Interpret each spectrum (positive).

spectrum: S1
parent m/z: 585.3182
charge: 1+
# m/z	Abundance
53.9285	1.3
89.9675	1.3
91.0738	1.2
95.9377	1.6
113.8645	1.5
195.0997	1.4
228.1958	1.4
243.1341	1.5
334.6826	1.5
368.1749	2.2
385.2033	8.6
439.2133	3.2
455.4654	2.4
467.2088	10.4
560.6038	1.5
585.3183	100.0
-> Unknown. tR 11.7 min.

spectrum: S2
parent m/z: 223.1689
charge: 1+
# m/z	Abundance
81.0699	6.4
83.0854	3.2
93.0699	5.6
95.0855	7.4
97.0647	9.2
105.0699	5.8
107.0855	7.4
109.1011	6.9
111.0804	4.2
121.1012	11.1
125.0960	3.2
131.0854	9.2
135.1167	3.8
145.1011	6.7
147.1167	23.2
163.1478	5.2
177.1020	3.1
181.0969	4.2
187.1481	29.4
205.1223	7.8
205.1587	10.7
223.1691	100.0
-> Composition C14H23O2+; not identified further. tR 11.4 min.
Annotated peaks: 223.1691 C14H23O2+ (precursor) | 205.1587 C14H21O+ | 187.1481 C14H19+ | 163.1478 C12H19+ | 147.1167 C11H15+ | 145.1011 C11H13+ | 135.1167 C10H15+ | 125.0960 C8H13O+ | 121.1012 C9H13+ | 111.0804 C7H11O+ | 109.1011 C8H13+ | 107.0855 C8H11+ | 105.0699 C8H9+ | 97.0647 C6H9O+ | 95.0855 C7H11+ | 93.0699 C7H9+ | 83.0854 C6H11+ | 81.0699 C6H9+

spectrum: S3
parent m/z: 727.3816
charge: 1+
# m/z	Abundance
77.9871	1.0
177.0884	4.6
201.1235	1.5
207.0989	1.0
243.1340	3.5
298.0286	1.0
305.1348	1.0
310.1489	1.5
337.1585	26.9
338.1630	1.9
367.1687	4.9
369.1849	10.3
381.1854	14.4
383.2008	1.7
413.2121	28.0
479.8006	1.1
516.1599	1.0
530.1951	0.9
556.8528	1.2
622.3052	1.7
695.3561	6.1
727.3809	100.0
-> Unassigned. tR 11.7 min.

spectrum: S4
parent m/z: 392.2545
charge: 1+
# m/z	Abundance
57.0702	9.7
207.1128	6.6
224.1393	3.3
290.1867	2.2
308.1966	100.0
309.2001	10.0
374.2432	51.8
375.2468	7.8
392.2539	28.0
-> Ion C21H34N3O4+, likely [M+H]+ of C21H33N3O4; structure open. tR 12.3 min.
Candidates for C21H33N3O4 [M+H]+, with the chance of each: CC(C)(C)C(=O)Nc1cc(NC(=O)C(C)(C)C)c(O)c(NC(=O)C(C)(C)C)c1 (in silico) (0.19) | something else (0.81)
Annotated peaks: 392.2539 C21H34N3O4+ (precursor) | 374.2432 C21H32N3O3+ | 308.1966 C16H26N3O3+ | 207.1128 C11H15N2O2+ | 57.0702 C4H9+

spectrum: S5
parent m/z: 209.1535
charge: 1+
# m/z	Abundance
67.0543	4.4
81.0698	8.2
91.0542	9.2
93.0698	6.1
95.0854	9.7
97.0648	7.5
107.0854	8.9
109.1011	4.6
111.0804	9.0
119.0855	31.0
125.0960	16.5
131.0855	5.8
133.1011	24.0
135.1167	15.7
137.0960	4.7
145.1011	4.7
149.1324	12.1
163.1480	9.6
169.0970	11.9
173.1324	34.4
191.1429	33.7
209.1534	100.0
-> Composition C13H21O2+; not identified further. tR 11.1 min.
Annotated peaks: 209.1534 C13H21O2+ (precursor) | 191.1429 C13H19O+ | 173.1324 C13H17+ | 163.1480 C12H19+ | 149.1324 C11H17+ | 145.1011 C11H13+ | 137.0960 C9H13O+ | 135.1167 C10H15+ | 133.1011 C10H13+ | 131.0855 C10H11+ | 125.0960 C8H13O+ | 119.0855 C9H11+ | 111.0804 C7H11O+ | 109.1011 C8H13+ | 107.0854 C8H11+ | 97.0648 C6H9O+ | 95.0854 C7H11+ | 93.0698 C7H9+ | 91.0542 C7H7+ | 81.0698 C6H9+ | 67.0543 C5H7+

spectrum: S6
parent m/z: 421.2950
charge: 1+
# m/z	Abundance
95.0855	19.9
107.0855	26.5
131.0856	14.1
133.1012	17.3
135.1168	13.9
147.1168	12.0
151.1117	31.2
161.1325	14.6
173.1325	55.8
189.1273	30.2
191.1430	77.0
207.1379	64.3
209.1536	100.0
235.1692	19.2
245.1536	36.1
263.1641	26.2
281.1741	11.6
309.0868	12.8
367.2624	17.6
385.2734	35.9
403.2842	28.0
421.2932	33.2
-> Composition C25H41O5+; not identified further. tR 11.0 min.
Annotated peaks: 421.2932 C25H41O5+ (precursor) | 403.2842 C25H39O4+ | 385.2734 C25H37O3+ | 367.2624 C25H35O2+ | 281.1741 C16H25O4+ | 263.1641 C16H23O3+ | 245.1536 C16H21O2+ | 235.1692 C15H23O2+ | 209.1536 C13H21O2+ | 207.1379 C13H19O2+ | 191.1430 C13H19O+ | 189.1273 C13H17O+ | 173.1325 C13H17+ | 161.1325 C12H17+ | 151.1117 C10H15O+ | 147.1168 C11H15+ | 135.1168 C10H15+ | 133.1012 C10H13+ | 131.0856 C10H11+ | 107.0855 C8H11+ | 95.0855 C7H11+

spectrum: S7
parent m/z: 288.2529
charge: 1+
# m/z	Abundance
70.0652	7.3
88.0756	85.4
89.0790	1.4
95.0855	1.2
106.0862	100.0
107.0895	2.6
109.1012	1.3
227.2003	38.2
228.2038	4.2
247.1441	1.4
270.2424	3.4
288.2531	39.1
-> Lauryl diethanolamide, C16H33NO3, [M+H]+, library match (level 2). SMILES CCCCCCCCCCCC(=O)N(CCO)CCO Chain, branch and double-bond positions are not determined. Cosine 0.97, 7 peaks. tR 11.8 min.
Annotated peaks: 288.2531 C16H34NO3+ (precursor) | 270.2424 C16H32NO2+ | 227.2003 C14H27O2+ | 109.1012 C8H13+ | 106.0862 C4H12NO2+ | 95.0855 C7H11+ | 88.0756 C4H10NO+ | 70.0652 C4H8N+

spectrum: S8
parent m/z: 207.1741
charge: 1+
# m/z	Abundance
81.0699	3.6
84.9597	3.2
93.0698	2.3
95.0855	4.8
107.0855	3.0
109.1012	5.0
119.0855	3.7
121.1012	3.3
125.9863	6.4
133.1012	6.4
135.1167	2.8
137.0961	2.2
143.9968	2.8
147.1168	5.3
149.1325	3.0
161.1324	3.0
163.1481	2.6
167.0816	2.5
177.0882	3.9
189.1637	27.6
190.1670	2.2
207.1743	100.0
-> Composition C14H23O+; not identified further. tR 11.1 min.
Annotated peaks: 207.1743 C14H23O+ (precursor) | 189.1637 C14H21+ | 163.1481 C12H19+ | 161.1324 C12H17+ | 149.1325 C11H17+ | 147.1168 C11H15+ | 137.0961 C9H13O+ | 135.1167 C10H15+ | 133.1012 C10H13+ | 121.1012 C9H13+ | 119.0855 C9H11+ | 109.1012 C8H13+ | 107.0855 C8H11+ | 95.0855 C7H11+ | 93.0698 C7H9+ | 81.0699 C6H9+

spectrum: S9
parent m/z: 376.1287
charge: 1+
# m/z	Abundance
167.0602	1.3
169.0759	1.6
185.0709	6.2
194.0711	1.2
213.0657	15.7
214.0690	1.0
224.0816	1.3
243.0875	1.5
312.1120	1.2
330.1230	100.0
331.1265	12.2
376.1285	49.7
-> Ion C21H18N3O4+, likely [M+H]+ of C21H17N3O4; structure open. tR 10.8 min.
Candidates for C21H17N3O4 [M+H]+, with the chance of each: O=C(NC(Cc1ccc(O)cc1)C(=O)O)c1nccc2c1[nH]c1ccccc12 (in silico) (0.16) | O=C(NC(Cc1ccc(O)cc1)C(=O)O)c1cc2c(cn1)[nH]c1ccccc12 (0.11) | something else (0.73)
Annotated peaks: 376.1285 C21H18N3O4+ (precursor) | 330.1230 C20H16N3O2+ | 213.0657 C12H9N2O2+ | 185.0709 C11H9N2O+

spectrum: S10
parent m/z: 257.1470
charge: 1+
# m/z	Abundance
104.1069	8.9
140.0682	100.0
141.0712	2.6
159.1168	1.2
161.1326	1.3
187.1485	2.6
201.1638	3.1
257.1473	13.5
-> Composition C10H22N2NaO4+; not identified further. tR 13.5 min.
Annotated peaks: 257.1473 C10H22N2NaO4+ (precursor) | 140.0682 C5H11NNaO2+ | 104.1069 C5H14NO+

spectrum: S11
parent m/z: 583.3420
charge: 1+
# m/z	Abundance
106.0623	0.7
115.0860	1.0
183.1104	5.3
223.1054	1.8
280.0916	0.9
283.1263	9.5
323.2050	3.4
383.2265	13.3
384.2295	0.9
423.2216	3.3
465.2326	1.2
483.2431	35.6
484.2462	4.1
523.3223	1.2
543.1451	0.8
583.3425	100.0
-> [M+Na]+ of C25H48N6O8: deferoxamine, CC(=O)N(O)CCCCCNC(=O)CCC(=O)N(O)CCCCCNC(=O)CCC(=O)N(O)CCCCCN, or an isomer much like it. Class: Fatty Acyls. tR 19.4 min.
Candidates for C25H48N6O8 [M+Na]+, with the chance of each: deferoxamine, CC(=O)N(O)CCCCCNC(=O)CCC(=O)N(O)CCCCCNC(=O)CCC(=O)N(O)CCCCCN (0.18) | CCCC(CNC(=O)CCC(=O)N(O)CCCCCN)N(O)C(=O)CCC(=O)NCCCCCN(O)C(C)=O (0.10) | CCC(=O)N(C(=O)N(O)CCCCCN)C(CC)CCN(O)C(=O)CCC(=O)NCCCCCN(O)C(C)=O (0.09) | CC(=O)ONCCCCCNC(=O)CCC(=O)N(O)CCCCCNC(=O)CCC(=O)N(O)CCCCCN (0.08) | something else (0.55)
Annotated peaks: 583.3425 C25H48N6NaO8+ (precursor) | 483.2431 C20H36N4NaO8+ | 423.2216 C18H32N4NaO6+ | 383.2265 C16H32N4NaO5+ | 323.2050 C14H28N4NaO3+ | 283.1263 C11H20N2NaO5+ | 223.1054 C9H16N2NaO3+ | 183.1104 C7H16N2NaO2+

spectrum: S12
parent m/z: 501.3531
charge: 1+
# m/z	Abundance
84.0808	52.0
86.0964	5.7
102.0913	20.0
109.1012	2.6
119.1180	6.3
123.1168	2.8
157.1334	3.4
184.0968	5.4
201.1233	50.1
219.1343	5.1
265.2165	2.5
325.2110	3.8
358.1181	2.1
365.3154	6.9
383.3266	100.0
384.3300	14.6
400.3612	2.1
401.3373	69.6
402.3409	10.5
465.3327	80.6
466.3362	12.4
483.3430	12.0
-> Ion C26H49N2O7+, likely [M+H]+ of C26H48N2O7; structure open. tR 11.0 min.
Candidates for C26H48N2O7 [M+H]+, with the chance of each: O=C(O)CCCCCCCCCCCCCCCC(=O)NCCCCCN(O)C(=O)CCC(=O)O (in silico) (0.13) | something else (0.87)
Annotated peaks: 483.3430 C26H47N2O6+ | 465.3327 C26H45N2O5+ | 401.3373 C22H45N2O4+ | 383.3266 C22H43N2O3+ | 365.3154 C22H41N2O2+ | 219.1343 C9H19N2O4+ | 201.1233 C9H17N2O3+ | 184.0968 C9H14NO3+ | 119.1180 C5H15N2O+ | 102.0913 C5H12NO+ | 86.0964 C5H12N+ | 84.0808 C5H10N+

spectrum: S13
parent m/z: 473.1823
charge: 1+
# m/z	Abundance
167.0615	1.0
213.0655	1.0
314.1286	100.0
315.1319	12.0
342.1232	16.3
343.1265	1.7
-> Ion C26H25N4O5+, likely [M+H]+ of C26H24N4O5; structure open. tR 10.8 min.
Annotated peaks: 342.1232 C21H16N3O2+ | 314.1286 C20H16N3O+

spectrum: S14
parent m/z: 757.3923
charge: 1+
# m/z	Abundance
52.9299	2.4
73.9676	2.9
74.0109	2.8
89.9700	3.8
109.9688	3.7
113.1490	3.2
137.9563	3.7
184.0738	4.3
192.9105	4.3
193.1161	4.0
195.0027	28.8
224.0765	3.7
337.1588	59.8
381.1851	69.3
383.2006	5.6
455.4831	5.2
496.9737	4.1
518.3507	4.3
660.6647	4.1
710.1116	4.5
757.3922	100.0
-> Not annotated. tR 11.2 min.

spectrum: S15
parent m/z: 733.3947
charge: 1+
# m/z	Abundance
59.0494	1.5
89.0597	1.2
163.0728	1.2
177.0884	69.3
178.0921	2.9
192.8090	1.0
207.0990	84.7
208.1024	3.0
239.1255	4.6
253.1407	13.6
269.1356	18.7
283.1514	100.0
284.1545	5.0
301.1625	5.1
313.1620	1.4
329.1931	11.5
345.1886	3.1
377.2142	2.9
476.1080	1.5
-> Unassigned. tR 12.0 min.

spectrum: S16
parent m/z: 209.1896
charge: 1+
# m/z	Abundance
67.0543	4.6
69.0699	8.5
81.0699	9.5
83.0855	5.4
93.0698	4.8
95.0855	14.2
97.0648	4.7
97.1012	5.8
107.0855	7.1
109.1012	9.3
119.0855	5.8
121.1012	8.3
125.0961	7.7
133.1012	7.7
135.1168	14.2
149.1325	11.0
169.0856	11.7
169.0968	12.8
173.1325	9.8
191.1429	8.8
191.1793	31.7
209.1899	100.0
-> Composition C14H25O+; not identified further. tR 11.3 min.
Annotated peaks: 209.1899 C14H25O+ (precursor) | 191.1793 C14H23+ | 149.1325 C11H17+ | 135.1168 C10H15+ | 125.0961 C8H13O+ | 121.1012 C9H13+ | 109.1012 C8H13+ | 107.0855 C8H11+ | 97.1012 C7H13+ | 97.0648 C6H9O+ | 95.0855 C7H11+ | 93.0698 C7H9+ | 83.0855 C6H11+ | 81.0699 C6H9+ | 69.0699 C5H9+ | 67.0543 C5H7+

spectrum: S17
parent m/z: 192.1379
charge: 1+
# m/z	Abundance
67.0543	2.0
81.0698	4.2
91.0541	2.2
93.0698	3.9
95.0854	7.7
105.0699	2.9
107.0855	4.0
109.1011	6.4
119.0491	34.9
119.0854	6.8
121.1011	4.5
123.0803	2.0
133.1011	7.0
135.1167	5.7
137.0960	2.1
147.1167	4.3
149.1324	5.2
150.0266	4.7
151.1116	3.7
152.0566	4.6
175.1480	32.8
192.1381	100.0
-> Composition C12H18NO+; not identified further. tR 10.8 min.
Annotated peaks: 192.1381 C12H18NO+ (precursor) | 151.1116 C10H15O+ | 149.1324 C11H17+ | 147.1167 C11H15+ | 137.0960 C9H13O+ | 135.1167 C10H15+ | 133.1011 C10H13+ | 123.0803 C8H11O+ | 121.1011 C9H13+ | 119.0854 C9H11+ | 119.0491 C8H7O+ | 109.1011 C8H13+ | 107.0855 C8H11+ | 105.0699 C8H9+ | 95.0854 C7H11+ | 93.0698 C7H9+ | 91.0541 C7H7+ | 81.0698 C6H9+ | 67.0543 C5H7+

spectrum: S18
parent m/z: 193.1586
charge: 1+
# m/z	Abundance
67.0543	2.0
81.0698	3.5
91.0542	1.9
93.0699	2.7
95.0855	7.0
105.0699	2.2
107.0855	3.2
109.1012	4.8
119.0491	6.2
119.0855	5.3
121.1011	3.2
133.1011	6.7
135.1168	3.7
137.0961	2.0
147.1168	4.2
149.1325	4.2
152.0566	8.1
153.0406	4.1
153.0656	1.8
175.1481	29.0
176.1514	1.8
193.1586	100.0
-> Composition C13H21O+; not identified further. tR 10.8 min.
Annotated peaks: 193.1586 C13H21O+ (precursor) | 175.1481 C13H19+ | 149.1325 C11H17+ | 147.1168 C11H15+ | 137.0961 C9H13O+ | 135.1168 C10H15+ | 133.1011 C10H13+ | 121.1011 C9H13+ | 119.0855 C9H11+ | 109.1012 C8H13+ | 107.0855 C8H11+ | 105.0699 C8H9+ | 95.0855 C7H11+ | 93.0699 C7H9+ | 91.0542 C7H7+ | 81.0698 C6H9+ | 67.0543 C5H7+

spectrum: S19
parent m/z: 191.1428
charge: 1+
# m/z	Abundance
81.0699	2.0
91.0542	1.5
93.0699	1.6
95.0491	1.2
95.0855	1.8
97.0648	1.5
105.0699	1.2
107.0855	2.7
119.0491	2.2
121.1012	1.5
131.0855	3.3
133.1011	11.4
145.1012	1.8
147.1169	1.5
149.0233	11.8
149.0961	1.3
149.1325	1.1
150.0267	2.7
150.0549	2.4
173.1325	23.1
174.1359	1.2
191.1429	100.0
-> Composition C13H19O+; not identified further. tR 10.9 min.
Annotated peaks: 191.1429 C13H19O+ (precursor) | 173.1325 C13H17+ | 149.1325 C11H17+ | 149.0961 C10H13O+ | 147.1169 C11H15+ | 145.1012 C11H13+ | 133.1011 C10H13+ | 131.0855 C10H11+ | 121.1012 C9H13+ | 119.0491 C8H7O+ | 107.0855 C8H11+ | 105.0699 C8H9+ | 97.0648 C6H9O+ | 95.0855 C7H11+ | 95.0491 C6H7O+ | 93.0699 C7H9+ | 91.0542 C7H7+ | 81.0699 C6H9+

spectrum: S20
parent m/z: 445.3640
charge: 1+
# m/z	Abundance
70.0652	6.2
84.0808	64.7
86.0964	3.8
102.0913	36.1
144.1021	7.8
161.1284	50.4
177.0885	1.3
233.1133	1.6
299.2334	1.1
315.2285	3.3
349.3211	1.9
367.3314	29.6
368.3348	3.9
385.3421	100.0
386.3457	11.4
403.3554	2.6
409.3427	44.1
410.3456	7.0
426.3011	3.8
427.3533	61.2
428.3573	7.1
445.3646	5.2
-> Ion C24H49N2O5+, likely [M+H]+ of C24H48N2O5; structure open. tR 10.8 min.
Annotated peaks: 445.3646 C24H49N2O5+ (precursor) | 427.3533 C24H47N2O4+ | 409.3427 C24H45N2O3+ | 385.3421 C22H45N2O3+ | 367.3314 C22H43N2O2+ | 161.1284 C7H17N2O2+ | 144.1021 C7H14NO2+ | 102.0913 C5H12NO+ | 84.0808 C5H10N+ | 70.0652 C4H8N+

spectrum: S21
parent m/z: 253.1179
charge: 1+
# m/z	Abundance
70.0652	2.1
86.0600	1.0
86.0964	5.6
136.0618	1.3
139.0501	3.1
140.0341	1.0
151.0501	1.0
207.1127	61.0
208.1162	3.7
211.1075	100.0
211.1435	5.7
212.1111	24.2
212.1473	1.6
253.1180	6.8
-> Ion C12H17N2O4+, likely [M+H]+ of C12H16N2O4; structure open. tR 10.9 min.
Annotated peaks: 253.1180 C12H17N2O4+ (precursor) | 211.1075 C10H15N2O3+ | 207.1127 C11H15N2O2+ | 86.0964 C5H12N+

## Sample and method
Source: Micromonospora chokoriensis
Acquired on: Q Exactive
Study design: Micromonospora chokoriensis strains were grown on A1 agar and extracted to look for desferrioxamine and ferrioxamine siderophores.
Sample metadata: method: Q Exactive; extract: Bligh and Dyer extraction, lower layer, methanol reconstituted; medium: A1 agar
Dataset: Micromonospora DesFerrioxamines
Keywords: Micromonospora, Desferrioxamine, Ferrioxamine
